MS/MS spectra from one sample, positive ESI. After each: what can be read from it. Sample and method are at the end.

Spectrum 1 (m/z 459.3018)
291.114[999] C16H20O3P+; 347.177[975] C20H28O3P+; 235.051[813] C12H12O3P+; 348.179[315]; 292.119[170]; 403.239[144] C24H36O3P+ loss of C4H8; 236.057[110]; 147.118[107] C11H15+; 457.360[43]
ID: Likely formula C28H43O3P ([M+H]+, ion C28H44O3P+). Likely class: Benzene and substituted derivatives. Estimated probability 0.91. Retention 9.4 min.
Ranked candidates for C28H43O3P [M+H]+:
- bis(2,4-ditert-butylphenyl) hydrogen phosphite, CC(C)(C)c1ccc(OP(O)Oc2ccc(C(C)(C)C)cc2C(C)(C)C)c(C(C)(C)C)c1, p=49%
- bis(3,5-ditert-butylphenyl) hydrogen phosphite, CC(C)(C)c1cc(OP(O)Oc2cc(C(C)(C)C)cc(C(C)(C)C)c2)cc(C(C)(C)C)c1, p=3%
- bis(3,4-ditert-butylphenyl) hydrogen phosphite, CC(C)(C)c1ccc(OP(O)Oc2ccc(C(C)(C)C)c(C(C)(C)C)c2)cc1C(C)(C)C, p=3%
- not listed, p=45%

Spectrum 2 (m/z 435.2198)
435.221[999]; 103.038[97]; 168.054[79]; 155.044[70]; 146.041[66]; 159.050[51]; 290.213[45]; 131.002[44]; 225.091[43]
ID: Unknown. Retention 3.8 min.

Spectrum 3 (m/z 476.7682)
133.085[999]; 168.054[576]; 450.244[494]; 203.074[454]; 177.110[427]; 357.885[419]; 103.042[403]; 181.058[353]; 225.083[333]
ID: Unknown. Retention 3.9 min.

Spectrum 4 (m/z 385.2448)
215.138[999] C10H19N2O3+; 127.086[390] C6H11N2O+; 155.080[377] C7H11N2O2+; 70.066[170] C4H8N+; 272.163[131] C17H22NO2+; 86.098[100]; 216.142[100]; 255.131[51]; 226.158[39]; 169.133[38]
ID: Likely formula C18H32N4O5 ([M+H]+, ion C18H33N4O5+). Estimated probability 0.98. Retention 2.8 min.
Ranked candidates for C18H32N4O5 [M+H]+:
- CCC(C)C(N)C(=O)NCC(=O)N1CCCC1C(=O)NC(C(=O)O)C(C)C (in silico), p=11%
- CC(C)CC(N)C(=O)NCC(=O)N1CCCC1C(=O)NC(C(=O)O)C(C)C (in silico), p=11%
- not listed, p=78%

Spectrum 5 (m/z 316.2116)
102.091[999] C5H12NO+; 123.117[315] C9H15+; 115.040[158] C5H7O3+; 316.210[132] C16H30NO5+ precursor; 128.106[80] C7H14NO+; 103.094[64]; 81.070[55] C6H9+; 84.081[44] C5H10N+; 124.121[25]; 95.083[25]; 79.055[20]; 121.099[20]; 184.170[20]
ID: Likely formula C16H29NO5 ([M+H]+, ion C16H30NO5+). Estimated probability 0.91. Retention 2.5 min.
Ranked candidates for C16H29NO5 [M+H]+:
- COC(=O)CCC(=O)OCCN1C(C)(C)CC(O)CC1(C)C, p=11%
- CC1(C)CC(OC(=O)CCCC(=O)O)CC(C)(C)N1CCO (in silico), p=3%
- COC(=O)CCC(=O)OC1CC(C)(C)N(CCO)C(C)(C)C1 (in silico), p=3%
- not listed, p=83%

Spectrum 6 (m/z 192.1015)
192.101[999] C11H14NO2+ precursor; 150.091[609] C9H12NO+ loss of C2H2O; 181.073[335]; 134.060[320] C8H8NO+ loss of C3H6O; 108.080[169] C7H10N+ loss of C4H4O2; 122.061[162] C7H8NO+ loss of C4H6O; 135.044[161] C8H7O2+ loss of C3H7N; 107.050[93] C7H7O+ loss of C4H7NO; 148.076[76] C9H10NO+ loss of C2H4O; 106.065[67] C7H8N+ loss of C4H6O2; 174.091[62] C11H12NO+ loss of H2O; 151.097[49]; 164.068[48]
ID: Composition C11H14NO2+; not identified further. Estimated probability 1.00. Retention 2.5 min.

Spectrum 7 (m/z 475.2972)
251.047[999] C12H12O4P+; 307.109[815] C16H20O4P+; 363.171[803] C20H28O4P+; 308.112[189]; 364.176[187]; 252.051[124]; 419.234[59] C24H36O4P+ loss of C4H8; 147.115[38]; 175.014[30]; 308.147[30]; 269.059[24]; 325.129[23]
ID: Likely formula C28H43O4P ([M+H]+, ion C28H44O4P+). Likely class: Organic phosphoric acids and derivatives. Estimated probability 0.90. Retention 7.9 min.
Ranked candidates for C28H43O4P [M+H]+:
- bis(2,4-ditert-butylphenyl) hydrogen phosphate, CC(C)(C)c1ccc(OP(=O)(O)Oc2ccc(C(C)(C)C)cc2C(C)(C)C)c(C(C)(C)C)c1, p=30%
- bis(2,6-ditert-butylphenyl) hydrogen phosphate, CC(C)(C)c1cccc(C(C)(C)C)c1OP(=O)(O)Oc1c(C(C)(C)C)cccc1C(C)(C)C, p=7%
- CC(C)(C)CC(C)(C)c1ccc(OP(=O)(O)Oc2ccc(C(C)(C)CC(C)(C)C)cc2)cc1, p=4%
- bis(3,5-ditert-butylphenyl) hydrogen phosphate, CC(C)(C)c1cc(OP(=O)(O)Oc2cc(C(C)(C)C)cc(C(C)(C)C)c2)cc(C(C)(C)C)c1, p=3%
- not listed, p=56%

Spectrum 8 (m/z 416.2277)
216.123[999] C10H18NO4+; 159.064[397] C7H11O4+; 123.117[204] C9H15+; 217.124[179]; 416.229[129] C20H34NO8+ precursor; 115.040[124] C5H7O3+; 242.137[89] C12H20NO4+; 102.092[82] C5H12NO+; 154.123[57] C9H16NO+; 318.186[52]; 99.045[50]; 176.092[49] C7H14NO4+; 84.081[36]; 202.106[31]; 81.072[28]; 160.068[24]; 358.214[21]
ID: Likely formula C20H33NO8 ([M+H]+, ion C20H34NO8+). Estimated probability 0.97. Retention 3.0 min.
Ranked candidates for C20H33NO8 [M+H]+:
- COC(=O)CCC(=O)OCCN1C(C)(C)CC(OC(=O)CCC(=O)O)CC1(C)C (in silico), p=17%
- not listed, p=83%

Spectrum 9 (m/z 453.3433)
453.343[999] C24H45N4O4+ precursor; 210.147[396] C12H20NO2+; 435.335[347] C24H43N4O3+ loss of H2O; 209.165[281] C12H21N2O+; 326.279[228] C18H36N3O2+; 100.113[196] C6H14N+; 336.228[122] C18H30N3O3+; 182.152[118]; 226.192[105]; 436.335[94]; 227.176[72] C12H23N2O2+; 211.153[60]; 327.284[52]; 228.162[37]; 128.065[28]; 437.333[26]; 417.324[25] C24H41N4O2+ loss of 2 H2O; 308.268[21] C18H34N3O+
ID: Composition C24H45N4O4+; not identified further. Likely class: Lactams. Estimated probability 1.00. Retention 3.4 min.

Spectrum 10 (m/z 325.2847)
210.185[999] C13H24NO+; 267.243[654] C16H31N2O+ loss of C3H6O; 325.286[523] C19H37N2O2+ precursor; 307.274[259] C19H35N2O+ loss of H2O; 250.217[213] C16H28NO+ loss of C3H9NO; 227.212[165] C13H27N2O+ loss of C6H10O; 211.189[147]; 268.245[92]; 251.216[75]; 121.099[64]; 308.278[60]; 95.086[42] C7H11+; 135.119[37]; 81.071[37]; 147.117[31]; 97.066[29]
ID: Composition C19H37N2O2+; not identified further. Estimated probability 0.98. Retention 3.9 min.

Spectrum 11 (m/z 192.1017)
192.102[999] C11H14NO2+ precursor; 150.091[433] C9H12NO+ loss of C2H2O; 134.060[312] C8H8NO+ loss of C3H6O; 181.074[220]; 108.079[205] C7H10N+ loss of C4H4O2; 122.059[126]; 164.072[112]; 107.049[79] C7H7O+ loss of C4H7NO; 135.044[72] C8H7O2+ loss of C3H7N; 182.075[59]; 139.060[52]; 107.071[45]
ID: Composition C11H14NO2+; not identified further. Likely class: Pyridines and derivatives. Estimated probability 1.00. Retention 2.5 min.

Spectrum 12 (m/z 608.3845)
133.085[999] C6H13O3+; 89.059[462] C4H9O2+; 177.112[273] C8H17O4+; 591.357[269]; 221.135[98]; 134.089[81]; 178.116[57]; 592.346[54]; 131.073[50]; 478.371[50]; 608.385[44] C26H58NO14+ precursor; 87.044[44] C4H7O2+
ID: [M+NH4]+ of C26H54O14. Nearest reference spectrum HO-PEG13-OH, C(O)COCCOCCOCCOCCOCCOCCOCCOCCOCCOCCOCCOCCO; the fit is partial, so an isomer is as likely. Retention 3.4 min.

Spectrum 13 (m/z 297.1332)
133.064[999] C9H9O+; 134.068[180]; 105.070[125] C8H9+; 107.086[99] C8H11+; 103.052[43]
ID: Likely formula C15H20O6 ([M+H]+, ion C15H21O6+). Estimated probability 0.92. Retention 5.5 min.

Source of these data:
Instrument: impact
Sample metadata: run type: blank; method: C18 RP-UHPLC, Bruker Maxis Impact, positive mode LC-MS/MS
Tags: GNPS, Metabolomics, mus musculus
